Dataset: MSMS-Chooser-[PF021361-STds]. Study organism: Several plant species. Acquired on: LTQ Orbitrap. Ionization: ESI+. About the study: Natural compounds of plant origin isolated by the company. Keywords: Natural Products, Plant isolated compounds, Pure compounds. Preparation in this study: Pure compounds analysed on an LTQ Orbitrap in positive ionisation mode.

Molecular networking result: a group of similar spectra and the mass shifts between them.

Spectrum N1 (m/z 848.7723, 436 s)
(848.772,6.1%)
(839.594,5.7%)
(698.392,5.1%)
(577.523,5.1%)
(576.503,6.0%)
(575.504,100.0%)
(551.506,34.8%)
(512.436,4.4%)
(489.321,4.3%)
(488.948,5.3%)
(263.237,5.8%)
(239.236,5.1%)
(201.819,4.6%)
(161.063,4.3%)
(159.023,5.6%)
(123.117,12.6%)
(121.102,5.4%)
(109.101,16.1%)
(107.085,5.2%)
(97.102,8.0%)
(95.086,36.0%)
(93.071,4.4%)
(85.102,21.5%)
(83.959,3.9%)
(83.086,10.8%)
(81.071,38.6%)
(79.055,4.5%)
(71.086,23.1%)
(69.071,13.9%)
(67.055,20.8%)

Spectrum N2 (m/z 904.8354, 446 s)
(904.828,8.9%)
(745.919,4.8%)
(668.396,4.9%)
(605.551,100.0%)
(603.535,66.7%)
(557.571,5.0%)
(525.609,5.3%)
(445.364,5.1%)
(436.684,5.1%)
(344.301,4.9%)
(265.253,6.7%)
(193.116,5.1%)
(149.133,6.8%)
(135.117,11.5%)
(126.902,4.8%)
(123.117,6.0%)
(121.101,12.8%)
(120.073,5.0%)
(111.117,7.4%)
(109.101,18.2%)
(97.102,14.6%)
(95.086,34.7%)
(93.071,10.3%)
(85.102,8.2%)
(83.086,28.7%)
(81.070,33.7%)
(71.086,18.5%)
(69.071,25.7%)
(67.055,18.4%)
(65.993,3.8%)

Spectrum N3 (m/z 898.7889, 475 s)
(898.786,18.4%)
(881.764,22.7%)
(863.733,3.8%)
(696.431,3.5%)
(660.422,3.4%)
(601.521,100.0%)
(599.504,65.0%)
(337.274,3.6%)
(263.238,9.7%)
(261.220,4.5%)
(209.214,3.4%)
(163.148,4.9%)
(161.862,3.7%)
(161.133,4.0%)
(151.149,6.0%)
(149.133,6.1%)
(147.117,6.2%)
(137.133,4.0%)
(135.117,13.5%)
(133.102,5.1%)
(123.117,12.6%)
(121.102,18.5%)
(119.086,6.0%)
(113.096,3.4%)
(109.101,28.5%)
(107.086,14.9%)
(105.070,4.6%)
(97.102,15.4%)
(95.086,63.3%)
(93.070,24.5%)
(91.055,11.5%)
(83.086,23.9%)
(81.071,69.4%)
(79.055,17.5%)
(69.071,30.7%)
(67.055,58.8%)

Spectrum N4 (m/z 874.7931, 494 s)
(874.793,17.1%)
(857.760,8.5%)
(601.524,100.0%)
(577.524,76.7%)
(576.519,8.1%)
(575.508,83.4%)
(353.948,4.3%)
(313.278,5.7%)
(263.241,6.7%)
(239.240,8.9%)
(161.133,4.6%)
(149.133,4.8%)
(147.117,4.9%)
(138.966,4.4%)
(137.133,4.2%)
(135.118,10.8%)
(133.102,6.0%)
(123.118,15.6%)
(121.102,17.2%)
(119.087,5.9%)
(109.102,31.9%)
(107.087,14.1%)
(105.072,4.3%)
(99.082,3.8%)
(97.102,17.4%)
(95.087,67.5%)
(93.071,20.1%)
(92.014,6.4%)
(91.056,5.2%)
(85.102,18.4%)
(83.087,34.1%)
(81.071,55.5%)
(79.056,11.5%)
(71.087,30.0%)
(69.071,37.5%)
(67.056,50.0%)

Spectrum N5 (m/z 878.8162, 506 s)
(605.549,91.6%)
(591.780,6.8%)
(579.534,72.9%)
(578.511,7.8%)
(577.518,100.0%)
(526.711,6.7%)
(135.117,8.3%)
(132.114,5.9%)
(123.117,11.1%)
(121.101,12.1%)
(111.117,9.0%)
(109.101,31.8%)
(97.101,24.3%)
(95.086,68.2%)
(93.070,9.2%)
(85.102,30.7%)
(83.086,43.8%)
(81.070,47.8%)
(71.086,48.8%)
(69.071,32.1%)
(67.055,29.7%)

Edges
N1 to N4: +26.021, +C2H2
N4 to N5: +4.023, +H4
N4 to N3: +23.996, +C2
N5 to N2: +26.019, +C2H2

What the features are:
N1: Level 3: TG 50:2 | C53H98O6 | [M+NH4]+.
N4: Ion C55H104NO6+, likely [M+NH4]+ of C55H100O6; structure open. Class: Glycerolipids.
N5: Level 3: TG 52:1 | C55H104O6 | [M+NH4]+.
N3: Level 3: TG 54:5 | C57H100O6 | [M+NH4]+.
N2: Lipid: TG 54:2 (C57H106O6, [M+NH4]+). Sum composition; the individual chains are not resolved.
